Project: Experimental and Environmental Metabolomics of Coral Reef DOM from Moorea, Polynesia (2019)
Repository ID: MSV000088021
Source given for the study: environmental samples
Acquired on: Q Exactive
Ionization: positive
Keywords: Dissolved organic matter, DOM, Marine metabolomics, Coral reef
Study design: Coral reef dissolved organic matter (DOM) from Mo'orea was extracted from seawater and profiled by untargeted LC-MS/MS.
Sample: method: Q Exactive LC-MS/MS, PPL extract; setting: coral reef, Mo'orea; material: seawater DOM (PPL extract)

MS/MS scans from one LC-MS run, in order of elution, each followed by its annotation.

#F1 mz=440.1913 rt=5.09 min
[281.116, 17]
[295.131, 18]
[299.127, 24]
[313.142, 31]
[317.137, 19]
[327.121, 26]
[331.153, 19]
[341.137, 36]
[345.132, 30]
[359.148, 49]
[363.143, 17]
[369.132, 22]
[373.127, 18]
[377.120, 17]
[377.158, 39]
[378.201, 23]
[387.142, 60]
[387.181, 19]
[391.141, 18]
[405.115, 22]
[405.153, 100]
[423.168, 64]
Not annotated.

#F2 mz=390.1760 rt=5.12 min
[95.086, 34] "C7H11+"
[99.044, 79] "C5H7O2+"
[109.065, 39] "C7H9O+"
[155.070, 35] "C8H11O3+"
[217.086, 37]
[231.102, 38] "C14H15O3+"
[235.097, 38]
[249.112, 45] "C14H17O4+"
[263.092, 36] "C14H15O5+"
[277.107, 68] "C15H17O5+"
[291.123, 48] "C16H19O5+ (loss of CH9NO4)"
[295.118, 69] "C15H19O6+ (loss of C2H9NO3)"
[305.102, 47] "C16H17O6+ (loss of CH11NO3)"
[309.134, 72] "C16H21O6+ (loss of CH7NO3)"
[313.128, 34] "C15H21O7+ (loss of C2H7NO2)"
[323.113, 73] "C16H19O7+ (loss of CH9NO2)"
[327.144, 48] "C16H23O7+ (loss of CH5NO2)"
[337.128, 67] "C17H21O7+ (loss of 2 H2O + NH3)"
[337.165, 35]
[341.123, 42] "C16H21O8+ (loss of CH7NO)"
[355.139, 100] "C17H23O8+ (loss of H2O + NH3)"
[358.088, 100]
Likely formula C17H24O9 ([M+NH4]+, ion C17H28NO9+). (p = 0.97)

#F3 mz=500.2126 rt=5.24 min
[83.049, 39] "C5H7O+"
[95.049, 45] "C6H7O+"
[109.065, 43] "C7H9O+"
[111.044, 38] "C6H7O2+"
[151.076, 39] "C9H11O2+"
[285.113, 39]
[327.123, 42]
[341.139, 49] "C20H21O5+"
[355.155, 38] "C21H23O5+"
[359.112, 37]
[359.150, 41] "C20H23O6+"
[369.133, 56] "C21H21O6+"
[373.128, 42] "C20H21O7+"
[387.146, 60]
[401.160, 72] "C22H25O7+ (loss of CH9NO4)"
[405.158, 48]
[415.139, 38] "C22H23O8+ (loss of CH11NO3)"
[419.176, 69]
[429.148, 50]
[447.165, 100] "C23H27O9+ (loss of 2 H2O + NH3)"
[465.179, 91]
[483.195, 40]
Likely formula C23H30O11 ([M+NH4]+, ion C23H34NO11+). (p = 0.96)

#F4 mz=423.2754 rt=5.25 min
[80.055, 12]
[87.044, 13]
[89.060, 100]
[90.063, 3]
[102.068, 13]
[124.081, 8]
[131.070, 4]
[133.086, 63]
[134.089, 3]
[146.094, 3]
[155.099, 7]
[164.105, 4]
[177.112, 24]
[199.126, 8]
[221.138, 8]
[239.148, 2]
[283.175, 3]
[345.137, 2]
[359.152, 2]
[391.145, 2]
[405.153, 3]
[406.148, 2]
Unknown.

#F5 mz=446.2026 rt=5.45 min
[231.102, 36] "C14H15O3+"
[245.117, 41] "C15H17O3+"
[273.112, 43]
[287.128, 50] "C17H19O4+"
[291.123, 40]
[301.107, 40] "C17H17O5+"
[305.139, 45] "C17H21O5+"
[315.123, 55] "C18H19O5+"
[319.118, 49] "C17H19O6+"
[333.134, 81] "C18H21O6+"
[337.128, 38] "C17H21O7+"
[347.149, 60] "C19H23O6+ (loss of CH9NO4)"
[351.107, 38] "C17H19O8+ (loss of C3H13NO2)"
[351.145, 64] "C18H23O7+ (loss of C2H9NO3)"
[361.128, 62] "C19H21O7+ (loss of CH11NO3)"
[365.123, 43] "C18H21O8+ (loss of C2H11NO2)"
[365.160, 70] "C19H25O7+ (loss of CH7NO3)"
[375.144, 46] "C20H23O7+ (loss of H9NO3)"
[379.139, 71] "C19H23O8+ (loss of CH9NO2)"
[393.154, 100] "C20H25O8+ (loss of 2 H2O + NH3)"
[397.152, 45]
[411.165, 100] "C20H27O9+ (loss of H2O + NH3)"
Likely formula C20H28O10 ([M+NH4]+, ion C20H32NO10+). (p = 0.91)

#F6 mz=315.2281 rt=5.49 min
[97.065, 2]
[114.091, 100] "C6H12NO+"
[115.075, 2]
[129.091, 6] "C7H13O2+"
[146.118, 11] "C7H16NO2+"
[159.081, 2]
[169.134, 3]
[170.118, 3]
[177.091, 2]
[191.107, 2]
[205.086, 2]
[219.102, 2]
[228.160, 3]
[237.111, 2]
[241.191, 4]
[242.175, 14] "C13H24NO3+ (loss of C3H7NO)"
[259.202, 5] "C13H27N2O3+ (loss of C3H4O)"
[265.108, 2]
[280.126, 2]
[283.202, 3]
[298.136, 2]
[315.229, 18] "C16H31N2O4+ precursor"
Likely formula C16H30N2O4 ([M+H]+, ion C16H31N2O4+). (p = 0.96).
Candidates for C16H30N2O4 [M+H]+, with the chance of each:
  CCC(=O)NCCCCCC(=O)NCCCCCC(=O)OC (in silico), p=13%
  other, p=87%

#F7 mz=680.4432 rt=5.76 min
[81.070, 8] "C6H9+"
[87.044, 19] "C4H7O2+"
[89.060, 100] "C4H9O2+"
[95.049, 2]
[99.044, 3]
[99.081, 18] "C6H11O+"
[107.070, 2]
[113.096, 4] "C7H13O+"
[131.070, 5] "C6H11O3+"
[133.086, 81] "C6H13O3+"
[143.107, 10] "C8H15O2+"
[151.097, 3]
[175.098, 2]
[177.112, 19] "C8H17O4+"
[187.133, 5] "C10H19O3+"
[195.123, 4]
[221.138, 3]
[231.159, 7] "C12H23O4+"
[239.149, 3]
[275.186, 3]
[283.176, 2]
[663.416, 5] "C30H63O15+ (loss of NH3)"
Likely formula C30H62O15 ([M+NH4]+, ion C30H66NO15+). Likely class: Organooxygen compounds. (p = 0.98).
Candidates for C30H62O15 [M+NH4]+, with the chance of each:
  CCC(COCCOCCOCCOCCO)(COCCOCCOCCOCCO)COCCOCCOCCOCCO (in silico), p=10%
  OCCOCCOCCOCCOCCOCCOCCCCOCCOCCOCCOCCOCCOCCOCCO, p=4%
  other, p=86%

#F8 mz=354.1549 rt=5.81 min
[220.097, 34] "C12H14NO3+"
[231.138, 9] "C15H19O2+"
[245.154, 10] "C16H21O2+"
[248.092, 100] "C13H14NO4+"
[255.138, 12]
[259.133, 10] "C16H19O3+ (loss of CH5NO4)"
[262.108, 15] "C14H16NO4+ (loss of C3H8O3)"
[273.149, 23]
[276.125, 10]
[280.118, 84] "C14H18NO5+ (loss of C3H6O2)"
[291.123, 13] "C16H19O5+ (loss of CH5NO2)"
[291.159, 18]
[294.134, 13] "C15H20NO5+ (loss of C2H4O2)"
[301.144, 29]
[319.118, 17] "C17H19O6+ (loss of H2O + NH3)"
[319.154, 74]
[319.191, 9]
[322.129, 24] "C16H20NO6+ (loss of CH4O)"
[336.146, 11]
[337.128, 22] "C17H21O7+ (loss of NH3)"
[337.165, 47]
[354.155, 30] "C17H24NO7+ precursor"
Ion formula C17H24NO7+; adduct and structure open. (p = 0.95)

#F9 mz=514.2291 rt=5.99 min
[93.070, 45] "C7H9+"
[95.049, 51] "C6H7O+"
[99.044, 47] "C5H7O2+"
[109.065, 52] "C7H9O+"
[135.081, 44] "C9H11O+"
[173.096, 43] "C12H13O+"
[327.123, 42]
[341.139, 47]
[355.155, 45] "C21H23O5+"
[359.154, 55]
[373.166, 47] "C21H25O6+"
[383.148, 45]
[401.162, 61]
[415.177, 44]
[419.177, 49]
[429.152, 50]
[433.193, 63]
[443.161, 43]
[447.171, 57]
[461.179, 89]
[479.193, 100] "C24H31O10+ (loss of H2O + NH3)"
[497.210, 42]
Likely formula C24H32O11 ([M+NH4]+, ion C24H36NO11+). (p = 0.96)

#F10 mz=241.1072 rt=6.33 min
[81.070, 3]
[91.054, 3]
[93.070, 5] "C7H9+"
[105.070, 3]
[107.086, 32] "C8H11+"
[109.101, 5] "C8H13+"
[119.086, 3]
[121.065, 6] "C8H9O+"
[123.080, 5] "C8H11O+"
[123.117, 3]
[135.080, 57] "C9H11O+"
[139.075, 13] "C8H11O2+"
[147.080, 5] "C10H11O+ (loss of C2H6O4)"
[149.060, 4] "C9H9O2+ (loss of C3H8O3)"
[163.075, 100] "C10H11O2+ (loss of C2H6O3)"
[163.112, 3]
[167.070, 39] "C9H11O3+ (loss of C3H6O2)"
[181.086, 9] "C10H13O3+ (loss of C2H4O2)"
[191.070, 18] "C11H11O3+ (loss of CH6O2)"
[209.081, 8] "C11H13O4+ (loss of CH4O)"
[223.097, 15] "C12H15O4+ (loss of H2O)"
[223.133, 3]
Ion formula C12H17O5+; adduct and structure open. (p = 1.00)

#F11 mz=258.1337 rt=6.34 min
[93.070, 1]
[107.086, 12] "C8H11+"
[119.086, 2]
[121.065, 1]
[123.081, 2]
[135.081, 32] "C9H11O+"
[139.075, 7] "C8H11O2+"
[145.065, 2]
[147.081, 4] "C10H11O+"
[163.076, 100] "C10H11O2+ (loss of C2H9NO3)"
[167.070, 46] "C9H11O3+ (loss of C3H9NO2)"
[181.086, 4]
[191.070, 26] "C11H11O3+ (loss of CH9NO2)"
[205.123, 2]
[209.081, 15] "C11H13O4+ (loss of CH7NO)"
[223.097, 65] "C12H15O4+ (loss of H2O + NH3)"
[223.133, 4]
[226.053, 5]
[226.144, 1]
[227.092, 7] "C11H15O5+ (loss of CH5N)"
[241.107, 41] "C12H17O5+ (loss of NH3)"
[241.143, 5]
Likely formula C12H16O5 ([M+NH4]+, ion C12H20NO5+). (p = 0.99)

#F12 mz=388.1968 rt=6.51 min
[99.044, 36] "C5H7O2+"
[107.086, 33] "C8H11+"
[123.080, 37] "C8H11O+"
[149.096, 34] "C10H13O+"
[207.138, 92] "C13H19O2+"
[215.107, 41]
[225.148, 62] "C13H21O3+"
[233.117, 39]
[243.102, 38] "C15H15O3+"
[247.133, 44] "C15H19O3+"
[261.113, 44] "C15H17O4+"
[275.128, 67] "C16H19O4+"
[279.123, 36] "C15H19O5+"
[293.139, 66] "C16H21O5+ (loss of C2H9NO3)"
[303.123, 48] "C17H19O5+ (loss of CH11NO3)"
[307.154, 56] "C17H23O5+ (loss of CH7NO3)"
[321.134, 88] "C17H21O6+ (loss of CH9NO2)"
[325.165, 40] "C17H25O6+ (loss of CH5NO2)"
[335.149, 60] "C18H23O6+ (loss of 2 H2O + NH3)"
[339.144, 63] "C17H23O7+ (loss of CH7NO)"
[353.160, 100] "C18H25O7+ (loss of H2O + NH3)"
[371.170, 33] "C18H27O8+ (loss of NH3)"
Likely formula C18H26O8 ([M+NH4]+, ion C18H30NO8+). (p = 0.99)

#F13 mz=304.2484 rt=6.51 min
[88.076, 50] "C4H10NO+"
[95.086, 2]
[99.044, 2]
[106.086, 100] "C4H12NO2+"
[107.086, 3]
[121.101, 2]
[149.096, 2]
[177.091, 3]
[191.107, 3]
[195.102, 3]
[209.117, 4]
[219.138, 2]
[223.133, 3]
[225.185, 11] "C14H25O2+ (loss of C2H9NO2)"
[237.113, 6]
[241.107, 4]
[243.196, 3]
[251.128, 2]
[255.123, 5]
[268.227, 2]
[269.139, 4]
[286.238, 41] "C16H32NO3+ (loss of H2O)"
Likely formula C16H33NO4 ([M+H]+, ion C16H34NO4+). Likely class: Fatty Acyls. (p = 0.97).
Candidates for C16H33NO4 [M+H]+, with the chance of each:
  O=C(CCCCCCCCCCCO)N(CCO)CCO (in silico), p=11%
  O=C(CCCCCCCCCCCO)OCCNCCO (in silico), p=3%
  other, p=86%

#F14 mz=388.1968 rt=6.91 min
[109.065, 36] "C7H9O+"
[109.101, 47] "C8H13+"
[201.091, 35] "C13H13O2+"
[205.123, 36] "C13H17O2+"
[215.107, 55]
[219.102, 35]
[233.118, 55]
[243.102, 47] "C15H15O3+"
[247.133, 51] "C15H19O3+"
[261.113, 69] "C15H17O4+"
[275.128, 82] "C16H19O4+"
[279.123, 44] "C15H19O5+"
[289.108, 44] "C16H17O5+ (loss of C2H13NO3)"
[293.139, 86] "C16H21O5+ (loss of C2H9NO3)"
[303.123, 61] "C17H19O5+ (loss of CH11NO3)"
[307.154, 66] "C17H23O5+ (loss of CH7NO3)"
[311.150, 35] "C16H23O6+ (loss of C2H7NO2)"
[321.134, 100] "C17H21O6+ (loss of CH9NO2)"
[325.165, 38] "C17H25O6+ (loss of CH5NO2)"
[335.149, 57] "C18H23O6+ (loss of 2 H2O + NH3)"
[339.144, 96] "C17H23O7+ (loss of CH7NO)"
[353.160, 93] "C18H25O7+ (loss of H2O + NH3)"
Likely formula C18H26O8 ([M+NH4]+, ion C18H30NO8+). (p = 0.98)

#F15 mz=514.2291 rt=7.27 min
[83.049, 69] "C5H7O+"
[93.070, 73] "C7H9+"
[95.049, 87] "C6H7O+"
[99.044, 77] "C5H7O2+"
[107.086, 77] "C8H11+"
[109.065, 100] "C7H9O+"
[119.086, 75] "C9H11+"
[121.101, 67] "C9H13+"
[123.081, 83] "C8H11O+"
[135.081, 74] "C9H11O+"
[149.096, 65] "C10H13O+"
[151.076, 65] "C9H11O2+"
[161.096, 64] "C11H13O+"
[165.091, 70] "C10H13O2+"
[215.107, 72] "C14H15O2+"
[401.155, 64]
[419.168, 82]
[429.199, 65] "C20H31NO9+•"
[447.154, 73]
[461.225, 69] "C21H35NO10+•"
[465.172, 70]
[479.182, 93]
Ion formula C24H36NO11+; adduct and structure open. (p = 1.00)

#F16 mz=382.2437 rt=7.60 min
[101.060, 9] "C5H9O2+"
[103.075, 69] "C5H11O2+"
[117.091, 100] "C6H13O2+"
[129.055, 10] "C6H9O3+"
[161.118, 9] "C8H17O3+"
[187.097, 30] "C9H15O4+"
[259.133, 7]
[269.154, 7]
[287.128, 10]
[287.165, 10]
[301.144, 8]
[301.180, 14]
[305.139, 8]
[315.160, 7]
[319.154, 10]
[319.191, 10]
[329.175, 15]
[333.134, 10]
[347.149, 16]
[347.186, 29]
[365.159, 18]
[365.197, 19]
Likely formula C17H32O8 ([M+NH4]+, ion C17H36NO8+). (p = 0.96)

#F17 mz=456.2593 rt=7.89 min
[83.086, 42] "C6H11+"
[89.060, 92] "C4H9O2+"
[107.086, 41] "C8H11+"
[119.086, 40] "C9H11+"
[133.086, 57] "C6H13O3+"
[133.101, 48] "C10H13+"
[161.096, 41] "C11H13O+"
[192.139, 100] "C12H18NO+"
[203.107, 72] "C13H15O2+"
[283.134, 41]
[283.173, 61]
[329.140, 47]
[343.157, 41]
[343.192, 41]
[347.150, 40]
[361.166, 71]
[379.177, 43] "C20H27O7+ (loss of C3H11NO)"
[389.156, 64]
[403.219, 40] "C19H33NO8+•"
[407.169, 67]
[421.177, 65]
[421.236, 47]
Ion formula C23H38NO8+; adduct and structure open. (p = 0.97)

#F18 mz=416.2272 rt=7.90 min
[109.065, 40] "C7H9O+"
[192.138, 100] "C12H18NO+"
[229.124, 56]
[271.133, 52] "C17H19O3+"
[275.163, 38]
[285.149, 39] "C18H21O3+"
[289.107, 44]
[289.144, 69] "C17H21O4+"
[303.160, 73] "C18H23O4+"
[307.154, 42] "C17H23O5+"
[317.139, 69] "C18H21O5+ (loss of C2H13NO3)"
[321.134, 42] "C17H21O6+ (loss of C3H13NO2)"
[321.170, 69] "C18H25O5+ (loss of C2H9NO3)"
[331.154, 58] "C19H23O5+ (loss of CH11NO3)"
[335.150, 46] "C18H23O6+ (loss of C2H11NO2)"
[335.184, 41]
[349.165, 90] "C19H25O6+ (loss of CH9NO2)"
[354.207, 41]
[363.181, 46] "C20H27O6+ (loss of 2 H2O + NH3)"
[367.133, 39]
[367.178, 86]
[381.194, 86]
Ion formula C20H34NO8+; adduct and structure open. (p = 0.99)

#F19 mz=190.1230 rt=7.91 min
[91.054, 3] "C7H7+ (loss of C5H9NO)"
[105.034, 13] "C7H5O+ (loss of C5H11N)"
[109.065, 3] "C7H9O+ (loss of C5H7N)"
[117.070, 3] "C9H9+ (loss of C3H7NO)"
[119.049, 46] "C8H7O+ (loss of C4H9N)"
[145.065, 3] "C10H9O+ (loss of C2H7N)"
[149.023, 4]
[154.924, 2]
[162.091, 2] "C10H12NO+ (loss of C2H4)"
[190.123, 100] "C12H16NO+ precursor"
Ion formula C12H16NO+; adduct and structure open. (p = 1.00)

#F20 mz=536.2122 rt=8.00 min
[89.060, 12] "C4H9O2+"
[95.049, 2]
[95.086, 2]
[107.086, 3]
[109.065, 2]
[119.050, 2]
[119.086, 2]
[121.101, 2]
[123.081, 2]
[135.081, 2]
[149.024, 100] "C8H5O3+"
[157.050, 2]
[161.060, 4] "C10H9O2+"
[189.055, 7] "C11H9O3+"
[192.138, 7] "C12H18NO+"
[193.050, 8] "C10H9O4+"
[207.066, 60] "C11H11O4+"
[251.091, 3]
[265.107, 35] "C14H17O5+"
[295.118, 35] "C15H19O6+"
[443.131, 2]
[501.178, 2]
Likely formula C26H30O11 ([M+NH4]+, ion C26H34NO11+). (p = 0.97)

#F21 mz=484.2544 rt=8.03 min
[81.070, 56] "C6H9+"
[93.070, 54] "C7H9+"
[95.049, 61] "C6H7O+"
[95.086, 66] "C7H11+"
[107.086, 68] "C8H11+"
[109.065, 67] "C7H9O+"
[109.101, 58] "C8H13+"
[119.086, 58] "C9H11+"
[121.101, 54] "C9H13+"
[123.080, 57] "C8H11O+"
[135.081, 66] "C9H11O+"
[161.096, 54] "C11H13O+"
[192.138, 100] "C12H18NO+"
[371.188, 68]
[389.154, 56]
[389.201, 57]
[399.181, 66] "C23H27O6+ (loss of CH11NO3)"
[417.198, 91]
[431.207, 85] "C24H31O7+ (loss of 2 H2O + NH3)"
[435.164, 65]
[435.216, 68]
[449.225, 91]
Ion formula C24H38NO9+; adduct and structure open. (p = 0.97)

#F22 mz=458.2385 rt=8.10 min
[81.070, 62] "C6H9+"
[95.049, 52] "C6H7O+"
[99.044, 51] "C5H7O2+"
[107.086, 61] "C8H11+"
[109.065, 59] "C7H9O+"
[114.128, 100]
[119.086, 52] "C9H11+"
[123.081, 54] "C8H11O+"
[133.101, 52] "C10H13+"
[161.096, 51] "C11H13O+"
[271.133, 51]
[285.149, 53]
[313.144, 62] "C19H21O4+"
[331.154, 72] "C19H23O5+"
[345.171, 60] "C20H25O5+"
[349.165, 51] "C19H25O6+"
[359.149, 60] "C20H23O6+ (loss of C2H13NO3)"
[363.143, 51]
[363.181, 64] "C20H27O6+ (loss of C2H9NO3)"
[391.176, 89] "C21H27O7+ (loss of CH9NO2)"
[409.193, 64]
[423.205, 59]
Ion formula C22H36NO9+; adduct and structure open. (p = 0.98)

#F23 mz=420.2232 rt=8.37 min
[83.049, 11] "C5H7O+"
[93.070, 3]
[95.086, 5] "C7H11+"
[99.044, 4]
[101.060, 9] "C5H9O2+"
[109.065, 3]
[111.044, 47] "C6H7O2+"
[123.081, 3]
[127.076, 3]
[129.055, 18] "C6H9O3+"
[155.071, 45] "C8H11O3+"
[169.086, 19] "C9H13O3+"
[173.081, 54] "C8H13O4+"
[187.097, 4] "C9H15O4+"
[199.097, 4] "C10H15O4+"
[213.111, 6]
[217.107, 42] "C10H17O5+"
[231.122, 4]
[275.149, 3]
[345.155, 3]
[385.205, 6]
[403.198, 100] "C19H31O9+ (loss of NH3)"
Likely formula C19H30O9 ([M+NH4]+, ion C19H34NO9+). (p = 0.96)

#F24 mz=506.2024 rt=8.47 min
[81.070, 2]
[93.070, 2]
[95.049, 2]
[95.086, 2]
[97.065, 1]
[99.044, 2]
[105.070, 2]
[107.086, 2]
[109.065, 2]
[109.101, 2]
[119.086, 2]
[121.101, 2]
[123.081, 2]
[125.060, 2]
[133.101, 2]
[145.101, 2]
[149.024, 100] "C8H5O3+"
[161.060, 3]
[189.055, 4]
[207.065, 86] "C11H11O4+"
[265.107, 85] "C14H17O5+"
[471.243, 2]
Likely formula C25H28O10 ([M+NH4]+, ion C25H32NO10+). (p = 0.94).
Candidates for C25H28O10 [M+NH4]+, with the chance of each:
  CC(O)COC(=O)c1ccc(C(=O)OCC(C)OC(=O)c2ccc(C(=O)OCC(C)O)cc2)cc1, p=6%
  CC(O)COC(=O)c1ccccc1C(=O)OCC(C)OC(=O)c1ccccc1C(=O)OCC(C)O (in silico), p=4%
  other, p=90%

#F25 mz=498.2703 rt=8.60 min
[81.070, 55] "C6H9+"
[83.049, 44] "C5H7O+"
[93.070, 44] "C7H9+"
[95.049, 53] "C6H7O+"
[95.086, 56] "C7H11+"
[104.107, 100]
[107.086, 62] "C8H11+"
[109.065, 53] "C7H9O+"
[109.101, 40] "C8H13+"
[119.086, 53] "C9H11+"
[121.101, 51] "C9H13+"
[123.081, 52] "C8H11O+"
[133.102, 49] "C10H13+"
[135.080, 44] "C9H11O+"
[145.101, 46] "C11H13+"
[149.096, 51] "C10H13O+"
[157.101, 40] "C12H13+"
[159.117, 43] "C12H15+"
[403.168, 41]
[445.222, 41] "C25H33O7+ (loss of 2 H2O + NH3)"
[449.170, 46]
[463.244, 46]
Ion formula C25H40NO9+; adduct and structure open. (p = 0.98)
